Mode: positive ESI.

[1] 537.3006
70.0655:23[C4H8N+] 72.0811:13[C4H10N+] 84.0809:21[C5H10N+] 86.0966:29[C5H12N+] 129.1027:17[C6H13N2O+] 268.1263:24 367.1950:38 420.2594:30 466.2596:37 537.3015:100[C23H42N6NaO7+ precursor]
Which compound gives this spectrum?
Likely formula C23H42N6O7 ([M+Na]+, ion C23H42N6NaO7+). Observed at 141 s.

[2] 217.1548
70.0654:35[C4H8N+] 72.0810:71[C4H10N+] 84.0809:12[C5H10N+] 86.0964:100[C5H12N+] 144.0810:24 146.1176:79[C7H16NO2+] 156.1385:13[C9H18NO+] 157.1337:32[C8H17N2O+] 161.1222:7 194.9434:7
Which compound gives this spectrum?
Likely formula C10H20N2O3 ([M+H]+, ion C10H21N2O3+). Likely class: Carboxylic acids and derivatives. Observed at 115 s.

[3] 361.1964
70.0655:20[C4H8N+] 74.0603:16[C3H8NO+] 86.0966:100[C5H12N+] 164.1068:29[C10H14NO+] 199.1806:24[C11H23N2O+] 200.1282:94[C10H18NO3+] 218.1389:15[C10H20NO4+] 307.1647:69[C16H23N2O4+] 325.1755:36[C16H25N2O5+] 361.1997:16[C16H29N2O7+ precursor]
What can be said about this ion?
Likely formula C16H28N2O7 ([M+H]+, ion C16H29N2O7+). Likely class: Carboxylic acids and derivatives. Observed at 55 s.

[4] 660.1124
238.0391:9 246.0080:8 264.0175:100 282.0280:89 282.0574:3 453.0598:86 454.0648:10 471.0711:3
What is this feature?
Unassigned. Observed at 97 s.

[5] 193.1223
91.0542:9[C7H7+] 105.0699:12[C8H9+] 119.0854:3[C9H11+] 131.0855:6[C10H11+] 133.1011:100[C10H13+] 134.1044:4 135.0440:6 147.1167:16[C11H15+] 175.1117:11[C12H15O+] 193.1221:20[C12H17O2+ precursor]
What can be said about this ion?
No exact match. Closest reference: Methyl jasmonate, CCC=CCC1C(=O)CCC1CC(=O)OC ([M+H-H2O]+ 207.1380), shifted by -14.0157 (-CH2). That gives C12H17O2+. The scaffold is a hypothesis. Observed at 156 s.

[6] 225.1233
55.0548:4 69.0700:4[C5H9+] 84.0444:41[C4H6NO+] 84.0810:5[C5H10N+] 86.0965:100[C5H12N+] 112.0394:19[C5H6NO2+] 129.0659:5[C5H9N2O2+] 161.1068:4 197.1276:20[C10H17N2O2+] 225.1231:10[C11H17N2O3+ precursor]
What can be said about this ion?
Ion formula C11H17N2O3+; adduct and structure open. Observed at 116 s.

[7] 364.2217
70.0654:42[C4H8N+] 72.0811:25[C4H10N+] 84.0808:51[C5H10N+] 86.0965:69[C5H12N+] 129.1027:33[C6H13N2O+] 138.0527:33[C5H9NNaO2+] 173.1283:43[C8H17N2O2+] 267.1676:65[C12H24N2NaO3+] 275.1857:24 364.2203:100[C17H31N3NaO4+ precursor]
Best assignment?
Likely formula C17H31N3O4 ([M+Na]+, ion C17H31N3NaO4+). Observed at 149 s.
Structure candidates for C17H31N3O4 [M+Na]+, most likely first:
- 0.06 Ile-Leu-Pro, CCC(C)C(N)C(=O)NC(CC(C)C)C(=O)N1CCCC1C(=O)O
- 0.05 Ile-Ile-Pro, CCC(C)C(N)C(=O)NC(C(=O)N1CCCC1C(=O)O)C(C)CC
- 0.89 other

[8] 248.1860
56.0499:20[C3H6N+] 74.0603:100[C3H8NO+] 84.0808:50[C5H10N+] 86.0964:76[C5H12N+] 146.1175:98[C7H16NO2+] 147.1208:12 187.1447:21 212.1646:23[C12H22NO2+] 230.1753:24[C12H24NO3+] 248.1870:36[C12H26NO4+ precursor]
What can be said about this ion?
Ion formula C12H26NO4+; adduct and structure open. Observed at 131 s.

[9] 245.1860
69.0703:8[C5H9+] 70.0654:23[C4H8N+] 72.0810:7[C4H10N+] 84.0809:7[C5H10N+] 86.0965:100[C5H12N+] 129.1023:4[C6H13N2O+] 132.1020:11[C6H14NO2+] 152.0707:8
What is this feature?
Formula C12H24N2O3, ion [M+H]+. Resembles H-Leu-Ile-OH (CCC(C)C(NC(=O)C(N)CC(C)C)C(=O)O) but not peak for peak; possibly an isomer. Could also be Leucylleucine (CC(C)CC(N)C(=O)NC(CC(C)C)C(=O)O). Compound class: Carboxylic acids and derivatives. Observed at 158 s.

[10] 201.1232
56.0501:10[C3H6N+] 72.0810:61[C4H10N+] 74.0602:45[C3H8NO+] 84.0447:12[C4H6NO+] 86.0965:61[C5H12N+] 101.0708:35[C4H9N2O+] 110.0968:12[C7H12N+] 128.1068:30[C7H14NO+] 129.1026:10[C6H13N2O+] 173.1284:100[C8H17N2O2+]
Identity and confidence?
Ion formula C9H17N2O3+; adduct and structure open. Likely class: Carboxylic acids and derivatives. May be an in-source fragment. Observed at 126 s.

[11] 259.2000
84.0809:100[C5H10N+] 86.0963:12[C5H12N+] 100.0755:5 129.1022:5[C6H13N2O+] 130.0862:66[C6H12NO2+] 160.1086:5 196.1693:23[C12H22NO+] 200.1281:5 242.1735:5 259.2022:29[C13H27N2O3+ precursor]
Identity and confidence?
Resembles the [M+H]+ spectrum of Lys-C8:0 (CCCCCCCC(=O)NC(CCCCN)C(=O)O, m/z 273.2173); the precursor differs by -CH2. So [M+H]+ of C13H26N2O3. Reads as one CH2 fewer (demethylated form or lower homolog). Treat the relationship as a lead only. Observed at 49 s.

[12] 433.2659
70.0653:6[C4H8N+] 72.0811:9[C4H10N+] 74.0603:6[C3H8NO+] 84.0808:10[C5H10N+] 86.0965:100[C5H12N+] 142.1228:5[C8H16NO+] 187.1441:61[C9H19N2O2+] 212.9568:5 215.1385:29[C10H19N2O3+] 219.1342:29[C9H19N2O4+]
Identity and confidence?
Likely formula C19H36N4O7 ([M+H]+, ion C19H37N4O7+). Likely class: Polypeptides. Observed at 123 s.

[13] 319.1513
132.0443:4 231.0764:12[C12H11N2O3+] 233.1396:8[C12H17N4O+] 259.1187:24[C13H15N4O2+] 277.1291:100[C13H17N4O3+] 278.1328:8 284.1130:6[C14H14N5O2+] 302.1240:53[C14H16N5O3+] 303.1261:4 319.1510:62[C14H19N6O3+ precursor]
Annotation?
Best ion formula, uncertain: C14H19N6O3+. Observed at 115 s.

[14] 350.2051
70.0655:8[C4H8N+] 72.0808:12[C4H10N+] 84.0810:51[C5H10N+] 86.0965:11[C5H12N+] 130.0865:11[C6H12NO2+] 138.0525:27[C5H9NNaO2+] 222.1485:12[C13H20NO2+] 253.1526:36[C11H22N2NaO3+] 280.2598:7 350.2057:100[C16H29N3NaO4+ precursor]
Best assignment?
Likely formula C16H29N3O4 ([M+Na]+, ion C16H29N3NaO4+). Likely class: Carboxylic acids and derivatives. Observed at 109 s.

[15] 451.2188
70.0654:35[C4H8N+] 72.0810:100[C4H10N+] 84.0807:38[C5H10N+] 86.0965:95[C5H12N+] 120.0810:54[C8H10N+] 129.1020:30[C6H13N2O+] 143.1176:71[C7H15N2O+] 166.0860:38[C9H12NO2+] 171.1131:39[C8H15N2O2+] 281.1133:28[C13H17N2O5+]
Identity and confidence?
Likely formula C21H30N4O7 ([M+H]+, ion C21H31N4O7+). Observed at 158 s.

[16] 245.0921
70.0654:23[C4H8N+] 86.0965:77 91.0542:100[C7H7+] 114.0913:22 130.0653:45[C9H8N+] 132.1018:19 175.0864:71[C10H11N2O+] 203.0812:68[C11H11N2O2+] 238.0388:17 245.0926:28[C13H13N2O3+ precursor]
What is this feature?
Ion formula C13H13N2O3+; adduct and structure open. Observed at 110 s.

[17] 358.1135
70.0654:39[C4H8N+] 86.0964:28[C5H12N+] 129.1021:26 150.0549:26[C8H8NO2+] 151.0391:58[C8H7O3+] 178.0496:35[C9H8NO3+] 179.0338:100[C9H7O4+] 182.0451:18[C8H8NO4+] 196.0598:25[C9H10NO4+] 245.1129:33
Which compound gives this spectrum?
Ion formula C15H20NO9+; adduct and structure open. Likely class: Carboxylic acids and derivatives. Observed at 51 s.

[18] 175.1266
60.0561:8 70.0655:19[C4H8N+] 75.0266:100[C3H7S+] 84.0809:4 116.0705:10 130.0863:4 175.1276:22[C8H19N2S+ precursor]
Annotation?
Likely formula C8H18N2S ([M+H]+, ion C8H19N2S+). Observed at 60 s.

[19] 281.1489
56.0500:5[C3H6N+] 70.0653:14[C4H8N+] 84.0809:16[C5H10N+] 86.0964:26[C5H12N+] 96.0443:11[C5H6NO+] 104.0529:5 129.1021:16[C6H13N2O+] 144.1020:11[C7H14NO2+] 158.1173:4[C8H16NO2+] 281.1480:100[C14H21N2O4+ precursor]
Which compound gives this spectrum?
Best ion formula, uncertain: C14H21N2O4+. Observed at 128 s.

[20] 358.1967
70.0654:85[C4H8N+] 84.0810:41[C5H10N+] 86.0965:100[C5H12N+] 129.1022:75[C6H13N2O+] 150.0551:22[C8H8NO2+] 151.0389:11[C8H7O3+] 178.0499:23[C9H8NO3+] 179.0338:41[C9H7O4+] 182.0450:20[C8H8NO4+] 245.1130:67[C10H17N2O5+]
Annotation?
Likely formula C16H27N3O6 ([M+H]+, ion C16H28N3O6+). Observed at 49 s.

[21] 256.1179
84.0810:23[C5H10N+] 140.0678:9 150.0558:6[C8H8NO2+] 192.1018:42[C11H14NO2+] 232.9288:10 238.1070:100[C12H16NO4+] 256.1194:28[C12H18NO5+ precursor]
Annotation?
Best ion formula, uncertain: C12H18NO5+. Observed at 82 s.

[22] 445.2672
70.0653:40[C4H8N+] 72.0811:68[C4H10N+] 84.0809:23[C5H10N+] 86.0965:100[C5H12N+] 110.0707:7[C5H8N3+] 129.1021:29[C6H13N2O+] 136.0751:7[C8H10NO+] 185.1645:44[C10H21N2O+] 213.1599:31[C11H21N2O2+] 233.1137:24[C9H17N2O5+]
What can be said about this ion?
Likely formula C20H36N4O7 ([M+H]+, ion C20H37N4O7+). Observed at 124 s.
Structure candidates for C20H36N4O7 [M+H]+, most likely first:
- 0.09 CC(C)CC(N)C(=O)NC(C(=O)NC(C(=O)NC(CC(=O)O)C(=O)O)C(C)C)C(C)C (in silico)
- 0.04 CC(C)CC(NC(=O)C(N)C(C)C)C(=O)NC(C(=O)NC(CC(=O)O)C(=O)O)C(C)C (in silico)
- 0.87 other

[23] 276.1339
83.0604:100[C4H7N2+] 84.0445:16[C4H6NO+] 84.0809:22[C5H10N+] 86.0963:13[C5H12N+] 118.0864:12[C5H12NO2+] 120.0807:31[C8H10N+] 126.0548:15[C6H8NO2+] 138.0549:15[C7H8NO2+] 166.0859:14[C9H12NO2+] 276.1340:52[C14H18N3O3+ precursor]
Annotation?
Ion formula C14H18N3O3+; adduct and structure open. Observed at 51 s.

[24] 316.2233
70.0654:17[C4H8N+] 72.0809:7[C4H10N+] 84.0809:16[C5H10N+] 86.0964:100[C5H12N+] 157.0973:7[C7H13N2O2+] 199.1798:35[C11H23N2O+] 216.1027:21 227.1754:13[C12H23N2O2+] 285.1349:12 299.2331:12
Annotation?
Likely formula C15H29N3O4 ([M+H]+, ion C15H30N3O4+). Observed at 79 s.

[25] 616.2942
70.0654:81[C4H8N+] 72.0810:8[C4H10N+] 86.0964:28[C5H12N+] 129.1024:9[C6H13N2O+] 172.0718:26[C6H10N3O3+] 199.1077:9[C9H15N2O3+] 201.1228:6[C9H17N2O3+] 217.1184:100[C9H17N2O4+] 287.0976:56 348.8170:6
Annotation?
Likely formula C25H41N7O11 ([M+H]+, ion C25H42N7O11+). Likely class: Peptidomimetics. Observed at 127 s.

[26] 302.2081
70.0654:100[C4H8N+] 72.0810:31[C4H10N+] 84.0808:26[C5H10N+] 86.0966:54[C5H12N+] 105.0699:9[C8H9+] 129.1018:10[C6H13N2O+] 130.0652:34[C9H8N+] 143.1180:34[C7H15N2O+] 154.0867:6[C8H12NO2+] 171.1123:7[C8H15N2O2+]
Annotation?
Likely formula C14H27N3O4 ([M+H]+, ion C14H28N3O4+). Observed at 125 s.

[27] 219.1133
72.0810:3[C4H10N+] 84.0812:3 86.0968:6 120.0807:100[C8H10N+] 146.0968:10[C10H12N+] 159.1170:6 174.0922:3 191.1185:9[C11H15N2O+] 201.1278:3 219.1136:12[C12H15N2O2+ precursor]
What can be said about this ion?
Level 3: related to the [M+H-H2O]+ ion of Prolylyphenylalanine, O=C(O)C(Cc1ccccc1)N=C(O)C1CCCN1, with -C2H2 (-26.0157 Da). That gives C12H15N2O2+. The scaffold is a hypothesis. Observed at 138 s.

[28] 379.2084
70.0653:13[C4H8N+] 72.0810:44[C4H10N+] 84.0809:18[C5H10N+] 86.0965:25[C5H12N+] 114.0913:100[C6H12NO+] 150.0914:7[C9H12NO+] 213.1597:6[C11H21N2O2+] 217.1541:14[C10H21N2O3+] 259.1650:42[C12H23N2O4+] 295.1639:12[C15H23N2O4+]
What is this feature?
Likely formula C16H30N2O8 ([M+H]+, ion C16H31N2O8+). Likely class: Carboxylic acids and derivatives. Observed at 134 s.

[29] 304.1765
98.0600:12[C5H8NO+] 120.0807:6[C8H10N+] 175.0866:3 200.1068:6[C13H14NO+] 217.1335:33[C13H17N2O+] 244.1440:6[C14H18N3O+] 245.1282:100[C14H17N2O2+] 246.1315:6 287.1496:15[C15H19N4O2+] 304.1761:88[C15H22N5O2+ precursor]
Annotation?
Ion formula C15H22N5O2+; adduct and structure open. Observed at 46 s.

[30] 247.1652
56.0499:10[C3H6N+] 70.0653:31[C4H8N+] 72.0811:20[C4H10N+] 74.0603:62[C3H8NO+] 84.0444:21[C4H6NO+] 84.0809:34[C5H10N+] 86.0965:100[C5H12N+] 146.1175:84[C7H16NO2+] 187.1442:24[C9H19N2O2+] 247.1665:11[C11H23N2O4+ precursor]
Identity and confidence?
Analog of Thr-Ile (CCC(C)C(NC(=O)C(N)C(C)O)C(=O)O); mass difference +14.0157, +CH2. So [M+H]+ of C11H22N2O4. Suggests one more CH2 (methylated form or homolog). The scaffold is a hypothesis. Observed at 133 s.

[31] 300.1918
70.0655:84[C4H8N+] 84.0809:26[C5H10N+] 86.0965:27[C5H12N+] 128.0705:13[C6H10NO2+] 141.1021:12[C7H13N2O+] 164.0706:13[C9H10NO2+] 169.0968:13[C8H13N2O2+] 229.1547:43[C11H21N2O3+] 254.1859:76[C13H24N3O2+] 300.1915:100[C14H26N3O4+ precursor]
Annotation?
Likely formula C14H25N3O4 ([M+H]+, ion C14H26N3O4+). Observed at 59 s.

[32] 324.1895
70.0654:7[C4H8N+] 84.0809:11[C5H10N+] 86.0964:14[C5H12N+] 154.0838:16[C6H13NNaO2+] 164.1073:8[C10H14NO+] 211.1051:58[C8H16N2NaO3+] 278.1496:8 280.1907:8 306.2049:15 324.1888:100[C14H27N3NaO4+ precursor]
Which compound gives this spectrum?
Ion formula C14H27N3NaO4+; adduct and structure open. May be an in-source fragment. Observed at 128 s.

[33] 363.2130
70.0654:6[C4H8N+] 72.0810:7[C4H10N+] 84.0809:15[C5H10N+] 86.0965:67[C5H12N+] 96.0444:22[C5H6NO+] 164.1067:46[C10H14NO+] 166.1228:17[C10H16NO+] 200.1277:36[C10H18NO3+] 263.1753:6[C15H23N2O2+] 309.1800:100[C16H25N2O4+]
What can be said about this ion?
Likely formula C16H30N2O7 ([M+H]+, ion C16H31N2O7+). Observed at 48 s.

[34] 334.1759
70.0654:100[C4H8N+] 72.0811:18[C4H10N+] 84.0445:8[C4H6NO+] 84.0809:27[C5H10N+] 86.0965:37[C5H12N+] 129.1020:7[C6H13N2O+] 141.1018:41[C7H13N2O+] 169.0973:25[C8H13N2O2+] 187.1074:7[C8H15N2O3+] 334.1776:9[C17H24N3O4+ precursor]
Which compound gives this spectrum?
Likely formula C17H23N3O4 ([M+H]+, ion C17H24N3O4+). Observed at 130 s.
Structure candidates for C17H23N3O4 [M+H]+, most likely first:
- 0.45 Pro-Ala-Phe, CC(NC(=O)C1CCCN1)C(=O)NC(Cc1ccccc1)C(=O)O
- 0.11 Ala-Pro-Phe, CC(N)C(=O)N1CCCC1C(=O)NC(Cc1ccccc1)C(=O)O
- 0.03 Ala-Phe-Pro, CC(N)C(=O)NC(Cc1ccccc1)C(=O)N1CCCC1C(=O)O
- 0.41 other

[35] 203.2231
70.0656:5[C4H8N+] 84.0445:6 84.0811:18[C5H10N+] 86.0968:20 112.1120:100 126.0553:7 129.1384:96[C7H17N2+ (piece *CCCCNCCCN)] 138.0554:6 144.0656:6 203.2229:5[C10H27N4+ precursor]
Best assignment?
[M+H]+, C10H26N4, NCCCNCCCCNCCCN, Spermine [level 2]. Observed at 77 s.

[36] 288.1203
70.0657:21[C4H8N+] 72.0812:8[C4H10N+] 81.0701:7[C6H9+] 84.0809:9[C5H10N+] 86.0965:9[C5H12N+] 97.0649:18[C6H9O+] 170.0603:16[C11H8NO+] 195.1380:7[C12H19O2+] 226.1454:18 288.1204:100[C14H19NNaO4+ precursor]
What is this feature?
Ion formula C14H19NNaO4+; adduct and structure open. Another ion of the same compound would help confirm this. Observed at 171 s.

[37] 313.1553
84.0807:4[C5H10N+] 86.0966:4 107.0491:6[C7H7O+] 120.0807:100[C8H10N+] 123.0439:11[C7H7O2+] 140.0707:4 145.0648:4 166.0863:7[C9H12NO2+] 243.0651:3 313.1582:15[C18H21N2O3+ precursor]
Identity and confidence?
Phe-Phe, NC(Cc1ccccc1)C(=O)NC(Cc1ccccc1)C(=O)O or a close isomer (C18H20N2O3, [M+H]+). Likely class: Carboxylic acids and derivatives. Observed at 175 s.
Structure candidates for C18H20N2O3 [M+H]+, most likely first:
- 0.92 Phe-Phe, NC(Cc1ccccc1)C(=O)NC(Cc1ccccc1)C(=O)O
- 0.08 other

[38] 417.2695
70.0654:14[C4H8N+] 72.0810:57[C4H10N+] 84.0807:7[C5H10N+] 86.0965:100[C5H12N+] 143.1174:8[C7H15N2O+] 171.1488:48[C9H19N2O+] 199.1437:30[C10H19N2O2+] 219.1339:15[C9H19N2O4+] 276.7343:6 305.8804:7
Identity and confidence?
Likely formula C19H36N4O6 ([M+H]+, ion C19H37N4O6+). Likely class: Polypeptides. Observed at 108 s.
Structure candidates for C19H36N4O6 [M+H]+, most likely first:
- 0.08 CCC(C)C(NC(=O)C(NC(=O)C(N)C(C)C)C(C)C)C(=O)NC(CO)C(=O)O (in silico)
- 0.03 CC(C)CC(NC(=O)C(NC(=O)C(N)C(C)C)C(C)C)C(=O)NC(CO)C(=O)O (in silico)
- 0.89 other

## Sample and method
Sample origin: Mus musculus
Acquired on: Q Exactive
Preparation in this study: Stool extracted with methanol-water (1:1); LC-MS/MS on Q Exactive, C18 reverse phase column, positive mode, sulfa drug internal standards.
Latitude and longitude as deposited: 42.06 N, 87.67 W
Sleep: sleep deprivation
Material: stool
Extract: methanol-water (1:1)
Time: post stress
Treatment: MV
Method: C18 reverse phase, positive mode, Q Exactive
Strain: C57BL/6N
Data set: ONR Primary - Stool
Repository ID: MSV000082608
